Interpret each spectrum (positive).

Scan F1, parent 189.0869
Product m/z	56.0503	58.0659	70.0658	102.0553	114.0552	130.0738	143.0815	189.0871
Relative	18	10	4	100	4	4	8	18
assignment	C3H6N+	C3H8N+	C4H8N+	C4H8NO2+ loss of C3H5NO2	C5H8NO2+ loss of C2H5NO2	-	C6H11N2O2+ loss of CH2O2	C7H13N2O4+ (precursor)
Identity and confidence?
Ion formula C7H13N2O4+; adduct and structure open. Likely class: Carboxylic acids and derivatives. May be an in-source fragment. Estimated probability 1.00. tR 0.4 min.

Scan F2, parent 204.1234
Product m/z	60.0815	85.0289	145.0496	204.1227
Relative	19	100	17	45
assignment	C3H10N+	C4H5O2+	C6H9O4+ loss of C3H9N	C9H18NO4+ (precursor)
Identity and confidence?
Ion formula C9H18NO4+; adduct and structure open. Estimated probability 1.00. tR 0.5 min.

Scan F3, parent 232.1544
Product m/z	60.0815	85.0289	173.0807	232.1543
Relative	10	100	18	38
assignment	C3H10N+	C4H5O2+	C8H13O4+ loss of C3H9N	C11H22NO4+ (precursor)
Identity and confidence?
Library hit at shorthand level: CAR 4:0 | C11H22NO4 | [M]+. The spectrum gives chain length, not branching or attachment site. tR 0.6 min.

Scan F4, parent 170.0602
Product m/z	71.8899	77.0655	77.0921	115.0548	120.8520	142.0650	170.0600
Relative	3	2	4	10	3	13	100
assignment	-	-	-	C9H7+ loss of C2HNO	-	C10H8N+ loss of CO	C11H8NO+ (precursor)
What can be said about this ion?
Ion formula C11H8NO+; adduct and structure open. Estimated probability 1.00. tR 0.8 min.
Chance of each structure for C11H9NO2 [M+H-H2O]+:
- 30% Indoleacrylic acid, O=C(O)C=Cc1c[nH]c2ccccc12
- 6% 3-amino-2-naphthoic acid, Nc1cc2ccccc2cc1C(=O)O
- 64% something else

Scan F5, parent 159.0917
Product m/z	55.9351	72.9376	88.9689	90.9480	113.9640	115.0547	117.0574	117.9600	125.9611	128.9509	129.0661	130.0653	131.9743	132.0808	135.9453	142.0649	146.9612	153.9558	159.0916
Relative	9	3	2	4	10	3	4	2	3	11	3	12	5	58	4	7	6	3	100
assignment	-	-	-	-	-	C9H7+ loss of CH4N2	-	-	-	-	-	C9H8N+ loss of CH3N	-	C9H10N+ loss of HCN	-	C10H8N+ loss of NH3	-	-	C10H11N2+ (precursor)
Best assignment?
Ion formula C10H11N2+; adduct and structure open. Estimated probability 0.96. tR 0.8 min.

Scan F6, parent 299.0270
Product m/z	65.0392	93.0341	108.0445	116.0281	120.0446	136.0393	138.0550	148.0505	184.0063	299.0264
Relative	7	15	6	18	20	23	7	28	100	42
assignment	C5H5+	C6H5O+	C6H6NO+	C3H6N3S+	C7H6NO+	C7H6NO2+	C7H8NO2+	C7H6N3O+	C7H6NO3S+	C10H11N4O3S2+ (precursor)
Annotation?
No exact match. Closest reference: sulfamethizole, Cc1nnc(NS(=O)(=O)c2ccc(N)cc2)s1 ([M+H]+ 271.0318), shifted by +27.9949 (+CO). Formula C10H10N4O3S2, [M+H]+. The formula is firmer than the structure. tR 2.6 min.

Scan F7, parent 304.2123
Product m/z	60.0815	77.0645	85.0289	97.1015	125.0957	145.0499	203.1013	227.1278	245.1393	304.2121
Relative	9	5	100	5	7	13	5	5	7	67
assignment	C3H10N+	-	C4H5O2+	C7H13+	C8H13O+	C6H9O4+	-	C12H19O4+ loss of C3H11NO	C12H21O5+ loss of C3H9N	C15H30NO5+ (precursor)
What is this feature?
Fragments are those of a acylcarnitine. Mass fits CAR 8:0;O, C15H29NO5, as [M+H]+. The places of the oxygens and of any double bond are not determined. tR 2.7 min.

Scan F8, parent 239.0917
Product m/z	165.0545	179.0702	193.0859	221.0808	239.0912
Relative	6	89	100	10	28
assignment	C9H9O3+ loss of C3H6O2	C10H11O3+ loss of C2H4O2	C11H13O3+ loss of CH2O2	C12H13O4+ loss of H2O	C12H15O5+ (precursor)
Which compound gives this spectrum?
Ion C12H15O5+, likely [M+H]+ of C12H14O5; structure open. Estimated probability 0.80. tR 2.8 min.
Chance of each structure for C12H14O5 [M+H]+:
- 40% 3-carboxy-4-methyl-5-propylene-2-furanpropanoic acid, CC=Cc1oc(CCC(=O)O)c(C(=O)O)c1C
- 5% 3,4-dimethyl-5-carboxyethyl-2-furanacrylic acid, Cc1c(C=CC(=O)O)oc(CCC(=O)O)c1C
- 55% something else

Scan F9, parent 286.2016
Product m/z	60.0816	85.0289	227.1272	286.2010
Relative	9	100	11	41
assignment	C3H10N+	C4H5O2+	C12H19O4+ loss of C3H9N	C15H28NO4+ (precursor)
Identity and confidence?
acylcarnitine; CAR 8:1; C15H27NO4; [M+H]+. tR 3.0 min.

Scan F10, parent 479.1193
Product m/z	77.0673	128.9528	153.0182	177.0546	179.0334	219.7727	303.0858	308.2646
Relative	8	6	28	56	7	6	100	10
assignment	-	-	C7H5O4+	C10H9O3+	C9H7O4+	-	C16H15O6+	-
What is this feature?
Ion formula C22H23O12+; adduct and structure open. Likely class: Flavonoids. Estimated probability 1.00. tR 3.1 min.

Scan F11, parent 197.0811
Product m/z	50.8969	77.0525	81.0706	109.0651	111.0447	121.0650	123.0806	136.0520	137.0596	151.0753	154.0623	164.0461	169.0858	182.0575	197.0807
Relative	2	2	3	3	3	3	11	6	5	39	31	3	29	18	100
assignment	-	-	C6H9+	C7H9O+ loss of C3H4O3	C6H7O2+ loss of C4H6O2	C8H9O+ loss of C2H4O3	C8H11O+ loss of C2H2O3	C8H8O2+•	C8H9O2+ loss of C2H4O2	C9H11O2+ loss of CH2O2	C8H10O3+•	-	C9H13O3+ loss of CO	C9H10O4+•	C10H13O4+ (precursor)
What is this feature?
Ion C10H13O4+, likely [M+H]+ of C10H12O4; structure open. Estimated probability 0.98. tR 3.5 min.
Chance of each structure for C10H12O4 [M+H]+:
- 7% 2,6-dimethoxy-3,5-dimethylcyclohexa-2,5-diene-1,4-dione, COC1=C(C)C(=O)C(C)=C(OC)C1=O
- 5% Aurantiogliocladin, COC1=C(OC)C(=O)C(C)=C(C)C1=O
- 4% 4,5-dimethoxy-3,6-dimethylcyclohexa-3,5-diene-1,2-dione, COC1=C(C)C(=O)C(=O)C(C)=C1OC
- 84% something else

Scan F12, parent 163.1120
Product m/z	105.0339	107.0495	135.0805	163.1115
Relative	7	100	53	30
assignment	C7H5O+ loss of C4H10	C7H7O+ loss of C4H8	C9H11O+ loss of C2H4	C11H15O+ (precursor)
Which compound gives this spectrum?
Ion formula C11H15O+; adduct and structure open. Estimated probability 1.00. tR 3.8 min.
Chance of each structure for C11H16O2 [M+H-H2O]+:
- 18% 1-(4-ethoxyphenyl)propan-1-ol, CCOc1ccc(C(O)CC)cc1
- 82% something else

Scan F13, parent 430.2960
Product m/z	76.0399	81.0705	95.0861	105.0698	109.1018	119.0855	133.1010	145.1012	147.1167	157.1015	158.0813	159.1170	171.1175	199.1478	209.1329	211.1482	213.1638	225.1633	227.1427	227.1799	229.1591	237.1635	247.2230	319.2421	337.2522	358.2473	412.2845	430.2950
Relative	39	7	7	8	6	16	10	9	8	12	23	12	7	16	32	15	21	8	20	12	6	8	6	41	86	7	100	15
assignment	C2H6NO2+	C6H9+	C7H11+	C8H9+	C8H13+	C9H11+	C10H13+	C11H13+	C11H15+	C12H13+	C7H12NO3+	C12H15+	C13H15+	C15H19+	C16H17+	C16H19+	C16H21+	C17H21+	C16H19O+	C17H23+	C16H21O+	C18H21+	-	C24H31+	C24H33O+ loss of C2H7NO3	-	C26H38NO3+ loss of H2O	C26H40NO4+ (precursor)
Annotation?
[M+H-2H2O]+, C26H43NO6, CC(CCC(=O)NCC(=O)O)C1CCC2C3C(O)CC4CC(O)CCC4(C)C3CC(O)C12C, glycocholic acid [level 2] Stereochemistry is not determined. tR 3.9 min.

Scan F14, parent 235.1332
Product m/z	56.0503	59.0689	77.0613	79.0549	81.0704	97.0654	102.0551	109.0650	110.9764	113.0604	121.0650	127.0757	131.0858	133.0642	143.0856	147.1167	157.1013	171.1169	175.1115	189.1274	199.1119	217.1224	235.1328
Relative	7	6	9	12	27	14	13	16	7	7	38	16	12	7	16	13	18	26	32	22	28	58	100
assignment	-	-	-	C6H7+	C6H9+	C6H9O+	-	C7H9O+	-	C6H9O2+	C8H9O+	C7H11O2+	C10H11+	C9H9O+	C11H11+ loss of C3H8O3	C11H15+ loss of C3H4O3	C12H13+ loss of C2H6O3	C13H15+ loss of CH2O2 + H2O	C12H15O+ loss of C2H4O2	C13H17O+ loss of CH2O2	C14H15O+ loss of 2 H2O	C14H17O2+ loss of H2O	C14H19O3+ (precursor)
What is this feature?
Ion formula C14H19O3+; adduct and structure open. Estimated probability 1.00. tR 4.0 min.

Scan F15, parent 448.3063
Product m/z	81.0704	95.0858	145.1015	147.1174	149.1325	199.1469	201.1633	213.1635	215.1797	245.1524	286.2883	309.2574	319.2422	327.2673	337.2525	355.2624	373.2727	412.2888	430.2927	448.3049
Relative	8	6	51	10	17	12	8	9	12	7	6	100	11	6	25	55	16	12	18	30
assignment	C6H9+	C7H11+	C11H13+	C11H15+	C11H17+	-	C15H21+	C16H21+	C16H23+	-	-	C23H33+	C24H31+	-	C24H33O+	C24H35O2+ loss of C2H7NO3	-	-	-	C26H42NO5+ (precursor)
What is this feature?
Ion formula C26H42NO5+; adduct and structure open. Estimated probability 1.00. tR 4.1 min.

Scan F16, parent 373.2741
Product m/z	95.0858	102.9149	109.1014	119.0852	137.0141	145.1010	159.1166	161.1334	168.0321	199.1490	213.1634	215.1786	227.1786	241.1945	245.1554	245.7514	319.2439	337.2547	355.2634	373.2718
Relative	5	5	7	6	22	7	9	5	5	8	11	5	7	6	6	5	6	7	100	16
assignment	C7H11+	-	C8H13+	C9H11+	-	C11H13+	C12H15+	C12H17+	-	C15H19+	C16H21+	C16H23+	C17H23+	C18H25+	-	-	-	-	C24H35O2+ loss of H2O	C24H37O3+ (precursor)
Identity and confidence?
cholic acid, CC(CCC(=O)O)C1CCC2C3C(O)CC4CC(O)CCC4(C)C3CC(O)C12C or a close isomer (C24H40O5, [M+H-2H2O]+). Estimated probability 0.95. tR 4.2 min.
Chance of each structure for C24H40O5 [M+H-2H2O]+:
- 44% cholic acid, CC(CCC(=O)O)C1CCC2C3C(O)CC4CC(O)CCC4(C)C3CC(O)C12C
- 6% 3alpha,12alpha,15alpha-Trihydroxy-5beta-cholan-24-oic Acid, CC(CCC(=O)O)C1CC(O)C2C3CCC4CC(O)CCC4(C)C3CC(O)C12C
- 5% Cygnocholic acid, CC(CCC(=O)O)C1CC(O)C2C3C(O)CC4CC(O)CCC4(C)C3CCC12C
- 4% 1,3,12-Trihydroxycholan-24-oic acid, CC(CCC(=O)O)C1CCC2C3CCC4CC(O)CC(O)C4(C)C3CC(O)C12C
- 41% something else

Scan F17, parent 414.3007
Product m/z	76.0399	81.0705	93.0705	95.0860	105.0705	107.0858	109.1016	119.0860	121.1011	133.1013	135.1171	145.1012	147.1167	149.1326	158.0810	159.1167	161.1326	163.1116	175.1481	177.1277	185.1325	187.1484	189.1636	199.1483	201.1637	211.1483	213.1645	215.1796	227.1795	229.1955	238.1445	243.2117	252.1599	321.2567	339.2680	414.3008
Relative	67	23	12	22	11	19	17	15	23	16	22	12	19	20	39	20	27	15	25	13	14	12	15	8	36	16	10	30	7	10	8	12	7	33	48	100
assignment	C2H6NO2+	C6H9+	C7H9+	C7H11+	C8H9+	C8H11+	C8H13+	C9H11+	C9H13+	C10H13+	C10H15+	C11H13+	C11H15+	C11H17+	C7H12NO3+	C12H15+	C12H17+	C11H15O+	C13H19+	C12H17O+	C14H17+	C14H19+	C14H21+	C15H19+	C15H21+	C16H19+	C16H21+	C16H23+	C17H23+	C17H25+	C13H20NO3+	C18H27+	C14H22NO3+	-	C24H35O+ loss of C2H5NO2	C26H40NO3+ (precursor)
Which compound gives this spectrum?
Ion formula C26H40NO3+; adduct and structure open. Estimated probability 1.00. tR 4.3 min.

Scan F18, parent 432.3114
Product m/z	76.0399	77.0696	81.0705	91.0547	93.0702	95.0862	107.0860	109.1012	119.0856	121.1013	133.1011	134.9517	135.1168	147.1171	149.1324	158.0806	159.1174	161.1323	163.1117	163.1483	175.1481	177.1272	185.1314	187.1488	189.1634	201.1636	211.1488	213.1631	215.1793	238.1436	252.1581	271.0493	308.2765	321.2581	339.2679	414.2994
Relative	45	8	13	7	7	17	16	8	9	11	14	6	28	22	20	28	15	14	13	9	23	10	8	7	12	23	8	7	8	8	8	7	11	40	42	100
assignment	C2H6NO2+	-	C6H9+	-	C7H9+	C7H11+	C8H11+	C8H13+	C9H11+	C9H13+	C10H13+	-	C10H15+	C11H15+	C11H17+	C7H12NO3+	C12H15+	C12H17+	C11H15O+	C12H19+	C13H19+	C12H17O+	-	C14H19+	C14H21+	C15H21+	C16H19+	C16H21+	C16H23+	C13H20NO3+	-	-	-	C24H33+	C24H35O+ loss of C2H7NO3	C26H40NO3+ loss of H2O
What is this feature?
Neutral formula C26H43NO5 ([M+H-H2O]+); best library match Glycoursodeoxycholic acid, SMILES CC(CCC(=O)NCC(=O)O)C1CCC2C3C(O)CC4CC(O)CCC4(C)C3CCC12C. tR 4.3 min.

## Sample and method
Species: Homo sapiens
Instrument: Q Exactive
Run details: treatment: anti-inflammatory diet; material: blood plasma; method: C18 reverse phase, ESI positive, Q Exactive; time: visit T1; clinical group: rheumatoid arthritis; extract: methanol-water (1:1)
Study: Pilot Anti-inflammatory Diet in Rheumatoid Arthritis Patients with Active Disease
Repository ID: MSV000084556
